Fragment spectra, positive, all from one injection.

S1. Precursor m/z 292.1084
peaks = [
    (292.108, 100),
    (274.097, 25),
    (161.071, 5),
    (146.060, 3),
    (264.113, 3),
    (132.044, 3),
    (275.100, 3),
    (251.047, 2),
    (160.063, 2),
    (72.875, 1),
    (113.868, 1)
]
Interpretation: Likely formula C17H13N3O2 ([M+H]+, ion C17H14N3O2+). (p = 0.95). Observed at 932 s.
Annotated peaks: 132.044 C8H6NO+; 146.060 C9H8NO+; 161.071 C9H9N2O+; 264.113 C16H14N3O+ (loss of CO); 274.097 C17H12N3O+ (loss of H2O); 292.108 C17H14N3O2+ (precursor)
Structure candidates for C17H13N3O2 [M+H]+, most likely first: 0.16 O=C1Nc2ccccc2C1Cc1nc2ccccc2c(=O)[nH]1 (in silico); 0.05 O=c1c2ccccc2nc2n1C1Nc3ccccc3C1(O)C2; 0.79 something else

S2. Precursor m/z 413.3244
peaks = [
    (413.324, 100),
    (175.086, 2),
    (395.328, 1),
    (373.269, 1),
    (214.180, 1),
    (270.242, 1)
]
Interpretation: Not annotated. Observed at 1000 s.

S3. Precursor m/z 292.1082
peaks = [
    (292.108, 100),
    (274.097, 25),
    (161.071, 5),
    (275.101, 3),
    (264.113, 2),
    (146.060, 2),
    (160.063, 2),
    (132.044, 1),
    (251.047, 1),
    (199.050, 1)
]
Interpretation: Likely formula C17H13N3O2 ([M+H]+, ion C17H14N3O2+). (p = 0.95). Observed at 1006 s.
Annotated peaks: 132.044 C8H6NO+; 146.060 C9H8NO+; 161.071 C9H9N2O+; 264.113 C16H14N3O+ (loss of CO); 274.097 C17H12N3O+ (loss of H2O); 292.108 C17H14N3O2+ (precursor)
Structure candidates for C17H13N3O2 [M+H]+, most likely first: 0.16 O=C1Nc2ccccc2C1Cc1nc2ccccc2c(=O)[nH]1 (in silico); 0.05 O=c1c2ccccc2nc2n1C1Nc3ccccc3C1(O)C2; 0.79 something else

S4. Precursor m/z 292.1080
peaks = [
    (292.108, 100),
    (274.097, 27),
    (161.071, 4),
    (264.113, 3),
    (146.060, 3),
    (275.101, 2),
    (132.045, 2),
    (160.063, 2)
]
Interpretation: Likely formula C17H13N3O2 ([M+H]+, ion C17H14N3O2+). (p = 0.95). Observed at 1083 s.
Annotated peaks: 132.045 C8H6NO+; 146.060 C9H8NO+; 161.071 C9H9N2O+; 264.113 C16H14N3O+ (loss of CO); 274.097 C17H12N3O+ (loss of H2O); 292.108 C17H14N3O2+ (precursor)
Structure candidates for C17H13N3O2 [M+H]+, most likely first: 0.16 O=C1Nc2ccccc2C1Cc1nc2ccccc2c(=O)[nH]1 (in silico); 0.05 O=c1c2ccccc2nc2n1C1Nc3ccccc3C1(O)C2; 0.79 something else

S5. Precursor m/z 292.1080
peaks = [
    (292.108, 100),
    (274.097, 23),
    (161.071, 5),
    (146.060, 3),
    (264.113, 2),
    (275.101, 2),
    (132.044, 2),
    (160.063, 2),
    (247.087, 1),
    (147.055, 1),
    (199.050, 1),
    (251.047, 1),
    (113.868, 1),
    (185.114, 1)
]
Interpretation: Likely formula C17H13N3O2 ([M+H]+, ion C17H14N3O2+). (p = 0.96). Observed at 1153 s.
Annotated peaks: 132.044 C8H6NO+; 146.060 C9H8NO+; 161.071 C9H9N2O+; 264.113 C16H14N3O+ (loss of CO); 274.097 C17H12N3O+ (loss of H2O); 292.108 C17H14N3O2+ (precursor)
Structure candidates for C17H13N3O2 [M+H]+, most likely first: 0.16 O=C1Nc2ccccc2C1Cc1nc2ccccc2c(=O)[nH]1 (in silico); 0.05 O=c1c2ccccc2nc2n1C1Nc3ccccc3C1(O)C2; 0.79 something else

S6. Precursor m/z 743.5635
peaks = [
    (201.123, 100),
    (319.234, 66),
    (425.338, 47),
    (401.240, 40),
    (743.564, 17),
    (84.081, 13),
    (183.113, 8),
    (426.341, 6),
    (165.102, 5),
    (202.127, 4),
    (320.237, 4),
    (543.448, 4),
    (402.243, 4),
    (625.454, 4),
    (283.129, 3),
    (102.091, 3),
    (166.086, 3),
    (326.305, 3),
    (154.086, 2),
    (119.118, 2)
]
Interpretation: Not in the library, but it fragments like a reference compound (CCCCCCCCCCCCCC(=O)N(O)CCCCCNC(=O)CCC(=O)N(O)CCCCCNC(=O)CCC(=O)N(O)CCCCCN) offset by +14.0157 = +CH2. Likely C38H74N6O8, observed as [M+H]+. Reads as one more CH2 (methylated form or homolog). Treat the relationship as a lead only. Observed at 1166 s.
Annotated peaks: 165.102 C9H13N2O+; 183.113 C9H15N2O2+; 201.123 C9H17N2O3+; 326.305 C20H40NO2+; 401.240 C18H33N4O6+; 425.338 C24H45N2O4+; 625.454 C33H61N4O7+; 743.564 C38H75N6O8+ (precursor)

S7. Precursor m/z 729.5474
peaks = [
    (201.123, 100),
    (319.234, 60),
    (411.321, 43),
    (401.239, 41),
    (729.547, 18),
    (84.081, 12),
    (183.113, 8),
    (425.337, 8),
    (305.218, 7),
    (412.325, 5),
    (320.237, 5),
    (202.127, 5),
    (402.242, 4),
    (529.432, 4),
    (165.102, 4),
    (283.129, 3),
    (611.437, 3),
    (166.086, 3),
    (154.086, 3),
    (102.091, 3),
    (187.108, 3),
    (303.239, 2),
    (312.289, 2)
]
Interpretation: C37H72N6O8, [M+H]+: CCCCCCCCCCCCCC(=O)N(O)CCCCCNC(=O)CCC(=O)N(O)CCCCCNC(=O)CCC(=O)N(O)CCCCCN or an isomer (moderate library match). Chain, branch and double-bond positions are not determined. Observed at 1168 s.
Annotated peaks: 165.102 C9H13N2O+; 183.113 C9H15N2O2+; 201.123 C9H17N2O3+; 312.289 C19H38NO2+; 401.239 C18H33N4O6+; 411.321 C23H43N2O4+; 611.437 C32H59N4O7+; 729.547 C37H73N6O8+ (precursor)

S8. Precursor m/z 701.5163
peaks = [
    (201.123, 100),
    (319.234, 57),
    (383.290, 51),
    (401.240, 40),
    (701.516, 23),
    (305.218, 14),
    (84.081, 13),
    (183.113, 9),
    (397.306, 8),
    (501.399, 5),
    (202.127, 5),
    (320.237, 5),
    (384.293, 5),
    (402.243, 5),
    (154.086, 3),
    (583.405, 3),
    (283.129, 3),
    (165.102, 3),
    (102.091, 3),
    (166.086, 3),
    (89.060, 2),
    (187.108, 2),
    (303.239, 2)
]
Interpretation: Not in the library, but it fragments like a known compound (CCCCCCCCCCCCCC(=O)N(O)CCCCCNC(=O)CCC(=O)N(O)CCCCCNC(=O)CCC(=O)N(O)CCCCCN) offset by -28.0313 = -C2H4. Ion C35H69N6O8+, neutral C35H68N6O8. Reads as C2H4 fewer (chain two carbons shorter). The link is tentative. Observed at 1169 s.
Annotated peaks: 165.102 C9H13N2O+; 183.113 C9H15N2O2+; 201.123 C9H17N2O3+; 401.240 C18H33N4O6+; 583.405 C30H55N4O7+; 701.516 C35H69N6O8+ (precursor)

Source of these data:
Organism or sample type: Micromonospora chokoriensis
Instrument: Q Exactive
Sample metadata: extract: Bligh and Dyer extraction, lower layer, methanol reconstituted; method: Q Exactive; medium: A1 agar
Title: Micromonospora DesFerrioxamines
Repository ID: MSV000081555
